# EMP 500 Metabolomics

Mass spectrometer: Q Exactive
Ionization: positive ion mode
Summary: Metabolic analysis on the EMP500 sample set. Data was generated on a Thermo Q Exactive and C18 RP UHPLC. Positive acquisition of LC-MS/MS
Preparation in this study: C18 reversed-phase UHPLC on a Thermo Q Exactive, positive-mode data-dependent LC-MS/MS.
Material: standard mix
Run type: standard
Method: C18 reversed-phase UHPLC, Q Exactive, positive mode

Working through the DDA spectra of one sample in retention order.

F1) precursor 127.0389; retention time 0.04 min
55.0183 37
56.9652 25
69.0338 192 C4H5O+ (C2H2O2 lost)
71.0494 23
81.0336 407 C5H5O+ (CH2O2 lost)
84.9598 246
97.0284 29
99.0440 43 C5H7O2+ (CO lost)
102.9702 53
109.0284 999 C6H5O2+ (H2O lost)
110.0317 41
120.9807 21
127.0389 158 C6H7O3+ (precursor)
Annotation: The ion is C6H7O3+. Estimated probability 1.00.

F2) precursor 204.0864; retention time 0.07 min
60.0448 999 C2H6NO+
68.0498 57 C4H6N+
73.0286 80 C3H5O2+
84.0444 111 C4H6NO+
85.0284 92 C4H5O2+
96.0443 196 C5H6NO+
97.0284 142 C5H5O2+
99.0440 33 C5H7O2+
109.0284 22 C6H5O2+ (C2H9NO3 lost)
110.0601 51 C6H8NO+ (C2H6O4 lost)
114.0549 281 C5H8NO2+ (C3H6O3 lost)
126.0550 162 C6H8NO2+ (C2H6O3 lost)
127.0389 32 C6H7O3+ (C2H7NO2 lost)
128.9507 21
138.0549 74 C7H8NO2+ (CH6O3 lost)
144.0656 22 C6H10NO3+ (C2H4O2 lost)
145.0498 40 C6H9O4+ (C2H5NO lost)
156.0652 35 C7H10NO3+ (CH4O2 lost)
163.9401 44
168.0656 68 C8H10NO3+ (2 H2O lost)
181.9504 25
186.0764 34 C8H12NO4+ (H2O lost)
204.0866 372 C8H14NO5+ (precursor)
Annotation: Level 3: related to the [M+H-H2O]+ ion of Glucosamine, NC1C(O)OC(CO)C(O)C1O, with +C2H2O (+42.0106 Da). 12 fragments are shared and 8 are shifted. That gives C8H14NO5+. The link is tentative.

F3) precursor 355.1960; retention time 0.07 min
73.0286 944 C3H5O2+
87.0441 38
89.0597 999 C4H9O2+
133.0859 482
177.1124 81 C8H17O4+
283.1744 78 C12H27O7+ (C3H4O2 lost)
327.2025 29
Annotation: Ion C15H31O9+, likely [M+H]+ of C15H30O9; structure open. Likely class: Carboxylic acids and derivatives. Estimated probability 0.98.
Structure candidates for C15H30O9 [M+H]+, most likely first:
O=COCCOCCOCCOCCOCCOCCOCCO (in silico), p=0.22
not listed, p=0.78

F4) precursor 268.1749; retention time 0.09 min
73.0287 999 C3H5O2+
74.0318 46
74.0967 25
87.0440 29
89.0597 800 C4H9O2+
90.0629 68
133.0859 352
134.0895 54
151.0966 41 C6H15O4+
177.1123 45 C8H17O4+ (C3H9NO2 lost)
195.1228 130 C8H19O5+ (C3H7NO lost)
223.1175 27
239.1485 79 C10H23O6+ (CH3N lost)
240.1525 29
Annotation: Ion C11H26NO6+, likely [M+NH4]+ of C11H22O6; structure open. Estimated probability 0.99.
Structure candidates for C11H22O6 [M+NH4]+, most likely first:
CCOCCOCCOCCOCCOC=O (in silico), p=0.10
3-[2-[2-[2-(2-hydroxyethoxy)ethoxy]ethoxy]ethoxy]propanal, O=CCCOCCOCCOCCOCCO, p=0.09
2-[2-[2-[2-(oxiran-2-ylmethoxy)ethoxy]ethoxy]ethoxy]ethanol, OCCOCCOCCOCCOCC1CO1, p=0.04
not listed, p=0.77

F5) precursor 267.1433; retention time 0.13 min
73.0286 950 C3H5O2+
87.0441 24
89.0597 999 C4H9O2+
107.0702 31
133.0859 469
151.0963 38
177.1122 54 C8H17O4+ (C3H6O3 lost)
195.1228 70 C8H19O5+ (C3H4O2 lost)
239.1488 131 C10H23O6+ (CO lost)
Annotation: Ion C11H23O7+, likely [M+H]+ of C11H22O7; structure open. Likely class: Carboxylic acids and derivatives. Estimated probability 0.99.
Structure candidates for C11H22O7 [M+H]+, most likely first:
O=COCCOCCOCCOCCOCCO (in silico), p=0.22
not listed, p=0.78

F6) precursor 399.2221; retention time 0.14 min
71.0858 24
73.0287 971 C3H5O2+
87.0440 50 C4H7O2+
89.0597 999 C4H9O2+
111.0446 23
117.0549 23
129.0547 23
133.0859 577
177.1122 117 C8H17O4+
327.2000 50 C14H31O8+ (C3H4O2 lost)
Annotation: Ion C17H35O10+, likely [M+H]+ of C17H34O10; structure open. Estimated probability 0.93.
Structure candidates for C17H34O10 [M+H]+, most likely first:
O=COCCOCCOCCOCCOCCOCCOCCOCCO (in silico), p=0.17
O=C(O)CCOCCOCCOCCOCCOCCOCCOCCO, p=0.15
not listed, p=0.68

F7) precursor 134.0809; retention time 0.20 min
55.0184 33
56.0500 118 C3H6N+ (C2H6O3 lost)
56.9652 186
57.0339 301 C3H5O+ (C2H7NO2 lost)
59.0496 42 C3H7O+ (C2H5NO2 lost)
69.0338 225 C4H5O+ (CH7NO2 lost)
71.0130 45 C3H3O2+ (C2H9NO lost)
73.0286 999 C3H5O2+ (C2H7NO lost)
73.0650 63 C4H9O+ (CH3NO2 lost)
74.9311 746
74.9377 128
75.0439 33
76.9280 171
79.0543 91
84.9598 63
85.0287 32
86.0601 135 C4H8NO+ (CH4O2 lost)
87.0441 112 C4H7O2+ (CH5NO lost)
87.1001 51
89.0596 221 C4H9O2+ (CH3NO lost)
91.0230 46
92.8999 505
92.9490 55
97.0283 158
101.0069 33
104.0704 127 C4H10NO2+ (CH2O lost)
105.0697 41
107.0491 120
107.0855 153
109.0282 39
115.9641 190
116.0705 222 C5H10NO2+ (H2O lost)
116.9720 34
117.0544 35
119.0183 35
134.0810 939 C5H12NO3+ (precursor)
Annotation: The ion is C5H12NO3+. Estimated probability 0.99.

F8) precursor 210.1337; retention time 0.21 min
56.9652 35
59.0497 79 C3H7O+
73.0287 45 C3H5O2+
80.9481 131
84.9598 391
87.0441 999 C4H7O2+
89.0598 96 C4H9O2+
95.0492 20
95.0856 22
99.0445 23
102.9704 64
103.0386 125 C4H7O3+
105.0335 318 C7H5O+
107.0704 30
131.0704 42 C6H11O3+ (C2H9NO2 lost)
137.0605 20
149.0598 586
150.0663 28
151.0393 22
168.0773 74
175.0964 428 C8H15O4+ (H2O + NH3 lost)
182.9970 165
186.9655 21
192.1022 26
193.1058 27
201.0082 155
Annotation: Ion C8H20NO5+, likely [M+NH4]+ of C8H16O5; structure open. Estimated probability 0.95.
Structure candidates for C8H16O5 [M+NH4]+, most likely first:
2-[2-[2-(2-hydroxyethoxy)ethoxy]ethoxy]acetaldehyde, O=CCOCCOCCOCCO, p=0.09
2-(2-hydroxyethoxy)ethyl 4-hydroxybutanoate, O=C(CCCO)OCCOCCO, p=0.09
not listed, p=0.82

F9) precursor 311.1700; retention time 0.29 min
73.0286 752 C3H5O2+
80.9480 25
87.0441 36
89.0597 999 C4H9O2+
133.0859 457
177.1120 87 C8H17O4+
195.1229 25
239.1491 78 C10H23O6+ (C3H4O2 lost)
283.1745 82 C12H27O7+ (CO lost)
Annotation: Ion C13H27O8+, likely [M+H]+ of C13H26O8; structure open. Likely class: Carboxylic acids and derivatives. Estimated probability 0.98.
Structure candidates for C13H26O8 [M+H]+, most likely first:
O=COCCOCCOCCOCCOCCOCCO, p=0.58
O=C(O)CCOCCOCCOCCOCCOCCO, p=0.03
not listed, p=0.39

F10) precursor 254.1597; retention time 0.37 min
59.0496 43 C3H7O+
73.0286 63 C3H5O2+
84.9596 38
87.0441 999 C4H7O2+
89.0597 45 C4H9O2+
103.0388 21
109.0287 21
113.9637 136
131.0339 22
131.0704 128 C6H11O3+
131.9746 73
151.0963 48 C6H15O4+
213.9234 67
219.1218 83 C10H19O5+ (H2O + NH3 lost)
Annotation: Ion C10H24NO6+, likely [M+NH4]+ of C10H20O6; structure open. Estimated probability 0.96.
Structure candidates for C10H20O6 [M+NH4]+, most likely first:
O=CCOCCOCCOCCOCCO, p=0.15
2-[2-[2-(2-hydroxyethoxy)ethoxy]ethoxy]ethyl acetate, CC(=O)OCCOCCOCCOCCO (in silico), p=0.03
not listed, p=0.82

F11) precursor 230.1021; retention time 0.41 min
56.9652 25
57.0340 29 C3H5O+
69.0340 110 C4H5O+
69.0460 22
84.9598 153
95.0497 32 C6H7O+
98.0603 43 C5H8NO+
99.0440 50 C5H7O2+
104.0704 241 C4H10NO2+
107.9297 29
109.0286 42 C6H5O2+
126.0547 60 C6H8NO2+
132.0656 117 C5H10NO3+ (C5H6O2 lost)
182.9958 32
184.0968 140 C9H14NO3+ (CH2O2 lost)
192.9107 32
196.2389 30
200.0910 54 C9H14NO4+ (CH2O lost)
201.0071 59
202.1072 178 C9H16NO4+ (CO lost)
207.0241 67
212.0709 223
212.0922 259 C10H14NO4+ (H2O lost)
230.1021 999 C10H16NO5+ (precursor)
Annotation: The ion is C10H16NO5+. Estimated probability 0.99.

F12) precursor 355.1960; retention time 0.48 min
73.0286 950 C3H5O2+
87.0443 25
89.0597 999 C4H9O2+
117.0546 44 C5H9O3+
133.0859 502
177.1124 95 C8H17O4+
283.1735 42
327.2000 24
Annotation: Ion C15H31O9+, likely [M+H]+ of C15H30O9; structure open. Likely class: Carboxylic acids and derivatives. Estimated probability 0.98.
Structure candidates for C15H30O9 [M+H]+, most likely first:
O=COCCOCCOCCOCCOCCOCCOCCO (in silico), p=0.22
not listed, p=0.78

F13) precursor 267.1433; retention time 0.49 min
73.0286 968 C3H5O2+
87.0442 30
89.0597 999 C4H9O2+
133.0859 434
151.0968 47 C6H15O4+
177.1116 60 C8H17O4+ (C3H6O3 lost)
195.1231 69 C8H19O5+ (C3H4O2 lost)
239.1488 137 C10H23O6+ (CO lost)
Annotation: Ion C11H23O7+, likely [M+H]+ of C11H22O7; structure open. Estimated probability 0.99.
Structure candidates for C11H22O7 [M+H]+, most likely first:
O=COCCOCCOCCOCCOCCO (in silico), p=0.22
not listed, p=0.78

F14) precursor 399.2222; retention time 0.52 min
71.0858 61 C5H11+
73.0286 999 C3H5O2+
85.1012 29
87.0442 70 C4H7O2+
89.0597 911 C4H9O2+
129.0548 26
133.0858 485
147.0651 29
177.1124 74 C8H17O4+
327.2015 27
Annotation: Ion C17H35O10+, likely [M+H]+ of C17H34O10; structure open. Estimated probability 0.93.
Structure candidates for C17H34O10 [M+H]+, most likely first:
O=COCCOCCOCCOCCOCCOCCOCCOCCO (in silico), p=0.17
O=C(O)CCOCCOCCOCCOCCOCCOCCOCCO, p=0.15
not listed, p=0.68

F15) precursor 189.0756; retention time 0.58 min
53.0391 24
55.0183 71 C3H3O+
57.0340 50 C3H5O+
69.0337 112 C4H5O+
71.0493 64 C4H7O+
73.0287 87 C3H5O2+
81.0337 145 C5H5O+
85.0285 182 C4H5O2+
87.0440 77 C4H7O2+
97.0284 999 C5H5O2+ (C3H8O3 lost)
99.0440 211 C5H7O2+ (C3H6O3 lost)
103.0390 22
105.9629 52
109.0285 118 C6H5O2+ (C2H8O3 lost)
116.9659 118
125.0234 138 C6H5O3+ (C2H8O2 lost)
127.0390 357 C6H7O3+ (C2H6O2 lost)
131.9299 31
139.9821 225
145.0492 23
149.9402 74
163.0276 58
167.9772 376
168.9785 25
173.0444 54 C7H9O5+ (CH4 lost)
Annotation: The ion is C8H13O5+. Estimated probability 0.90.
Structure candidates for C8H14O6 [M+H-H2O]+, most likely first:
CC1OC2OC(C(O)CO)C(O)C2O1, p=0.12
not listed, p=0.88

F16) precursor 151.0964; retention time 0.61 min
56.0499 23
56.9653 55
57.0340 35
73.0287 30
74.9312 60
86.0602 44
89.0597 999 C4H9O2+ (C2H6O2 lost)
90.0630 27
92.9005 39
95.0855 27
98.9756 30
99.0031 53
100.0243 70
104.0704 35
105.0033 40
107.0706 38
110.0126 38
116.9860 29
119.0177 87
122.0193 155
123.0807 45
128.0190 136
132.0038 35
132.0657 39
133.0858 27
146.0301 27
Annotation: Ion C6H15O4+, likely [M+H]+ of C6H14O4; structure open. Estimated probability 0.95.
Structure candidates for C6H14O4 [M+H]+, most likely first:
Triethylene glycol, OCCOCCOCCO, p=0.55
not listed, p=0.45

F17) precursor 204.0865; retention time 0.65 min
60.0448 999 C2H6NO+
68.0498 49 C4H6N+
73.0287 36 C3H5O2+
84.0444 75 C4H6NO+
85.0285 89 C4H5O2+
96.0443 185 C5H6NO+
97.0285 151 C5H5O2+
99.0439 36 C5H7O2+
109.0283 23 C6H5O2+ (C2H9NO3 lost)
110.0601 48 C6H8NO+ (C2H6O4 lost)
114.0549 245 C5H8NO2+ (C3H6O3 lost)
117.0546 21
126.0549 139 C6H8NO2+ (C2H6O3 lost)
127.0388 36 C6H7O3+ (C2H7NO2 lost)
138.0548 69 C7H8NO2+ (CH6O3 lost)
144.0656 23 C6H10NO3+ (C2H4O2 lost)
145.0495 40 C6H9O4+ (C2H5NO lost)
156.0655 31 C7H10NO3+ (CH4O2 lost)
163.9402 24
168.0654 69 C8H10NO3+ (2 H2O lost)
176.1069 40
186.0761 42 C8H12NO4+ (H2O lost)
204.0867 326 C8H14NO5+ (precursor)
Annotation: Level 3: related to the [M+H-H2O]+ ion of Glucosamine, NC1C(O)OC(CO)C(O)C1O, with +C2H2O (+42.0106 Da). (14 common, 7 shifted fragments) Ion formula C8H14NO5+. The formula is firmer than the structure.

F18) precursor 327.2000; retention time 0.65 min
73.0286 114 C3H5O2+
87.0440 85 C4H7O2+
89.0597 999 C4H9O2+
107.0704 23
133.0859 528
177.1121 103 C8H17O4+
195.1222 23
239.1483 29
283.1747 144 C12H27O7+ (C2H4O lost)
327.2010 44 C14H31O8+ (precursor)
Annotation: The ion is C14H31O8+. Likely class: Organooxygen compounds. Estimated probability 1.00.
